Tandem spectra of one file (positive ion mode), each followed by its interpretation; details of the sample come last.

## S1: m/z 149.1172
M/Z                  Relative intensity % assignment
59.050               100                  C3H7O+ (C4H10O2 lost)
73.065               96                   C4H9O+ (C3H8O2 lost)
89.940               11
99.003               16
105.033              28
107.950              19
122.019              54
125.961              28
130.967              20
132.004              10
Annotation?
Likely formula C7H16O3 ([M+H]+, ion C7H17O3+). Likely class: Organooxygen compounds. RT 1.3 min.

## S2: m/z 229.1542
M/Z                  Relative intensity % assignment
57.070               12                   C4H9+
70.065               100                  C4H8N+
83.060               5                    C4H7N2+
84.081               7                    C5H10N+
110.072              49
186.148              7                    C10H20NO2+ (HNCO lost)
211.207              8
229.154              26                   precursor
Annotation?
Likely formula C11H20N2O3 ([M+H]+, ion C11H21N2O3+). Likely class: Carboxylic acids and derivatives. RT 2.6 min.

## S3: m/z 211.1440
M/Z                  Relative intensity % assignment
70.065               36                   C4H8N+
86.097               58                   C5H12N+
98.060               21                   C5H8NO+
105.034              27
114.091              3                    C6H12NO+ (C5H7NO lost)
138.128              2                    C9H16N+ (C2H3NO2 lost)
149.060              36
151.039              3
183.149              10                   C10H19N2O+ (CO lost)
211.144              100                  precursor
Identity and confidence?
Tentative: Cyclo(proline-leucine) (C11H18N2O2, [M+H]+), CC(C)CC1N=C(O)C2CCCN2C1=O, or a close isomer. (Carboxylic acids and derivatives). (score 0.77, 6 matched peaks). RT 2.5 min.

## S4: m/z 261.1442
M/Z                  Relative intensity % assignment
84.045               40                   C4H6NO+
84.960               3
86.096               100                  C5H12N+
130.050              18                   C5H8NO3+
132.102              67                   C6H14NO2+
193.016              7
198.112              18                   C10H16NO3+ (CH5NO2 lost)
211.027              3
237.906              7
244.118              15                   C11H18NO5+ (NH3 lost)
Best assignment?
[M+H]+, C11H20N2O5, CC(C)CC(NC(=O)CCC(N)C(=O)O)C(=O)O, gamma-Glutamylleucine [level 2] Isomers are not excluded. (Carboxylic acids and derivatives). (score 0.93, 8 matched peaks). RT 0.9 min.

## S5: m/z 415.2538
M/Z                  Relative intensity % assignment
87.044               6                    C4H7O2+
89.060               100                  C4H9O2+
99.044               4
133.086              57                   C6H13O3+
154.086              3
177.112              11                   C8H17O4+
Best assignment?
Level 3: C18H38O10 | [M+H]+ | Nonaethylene glycol or isomer | OCCOCCOCCOCCOCCOCCOCCOCCOCCO. Belongs to Organic oxygen compounds > Organooxygen compounds. RT 2.6 min.

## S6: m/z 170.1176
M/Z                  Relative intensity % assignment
55.055               40                   C4H7+
79.054               33                   C6H7+ (C3H9NO2 lost)
83.086               71                   C6H11+ (C3H5NO2 lost)
88.953               36
97.101               93                   C7H13+ (C2H3NO2 lost)
107.085              77                   C8H11+ (CH5NO2 lost)
110.060              100                  C6H8NO+ (C3H8O lost)
125.096              84                   C8H13O+ (CH3NO lost)
135.080              40                   C9H11O+ (H2O + NH3 lost)
170.118              58                   precursor
Identity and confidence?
Ion formula C9H16NO2+; adduct and structure open. RT 2.5 min.

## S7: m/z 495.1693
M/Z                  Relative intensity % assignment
100.912              5
139.162              5
156.027              30                   C4H7NNaO4+
246.866              5
249.048              63                   C9H10N2NaO5+
267.058              9
269.111              42                   C10H18N2NaO5+
362.132              24                   C15H21N3NaO6+
495.170              100                  precursor
Annotation?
Likely formula C19H28N4O10 ([M+Na]+, ion C19H28N4NaO10+). Likely class: Polypeptides. RT 1.3 min.
Ranked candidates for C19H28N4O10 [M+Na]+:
- CC(C)CC(NC(=O)C(CC(=O)O)NC(=O)C1CCC(=O)N1)C(=O)NC(CC(=O)O)C(=O)O (in silico) (9%)
- CCC(C)C(NC(=O)C(CC(=O)O)NC(=O)C1CCC(=O)N1)C(=O)NC(CC(=O)O)C(=O)O (in silico) (3%)
- other (88%)

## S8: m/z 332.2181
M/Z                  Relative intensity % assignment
70.066               4
86.096               100                  C5H12N+
138.881              4
148.029              4
149.060              33                   C9H9O2+
168.076              4
199.180              40                   C11H23N2O+
227.176              12                   C12H23N2O2+
257.896              4
308.898              6
What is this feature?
Likely formula C15H29N3O5 ([M+H]+, ion C15H30N3O5+). RT 0.8 min.

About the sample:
Organism or sample type: Homo sapiens
Mass spectrometer: Q Exactive
Sample metadata: time: 16:00 h; material: saliva; extract: 80% methanol
Study: SEED - Saliva Dataset
Tags: saliva, human, SEED
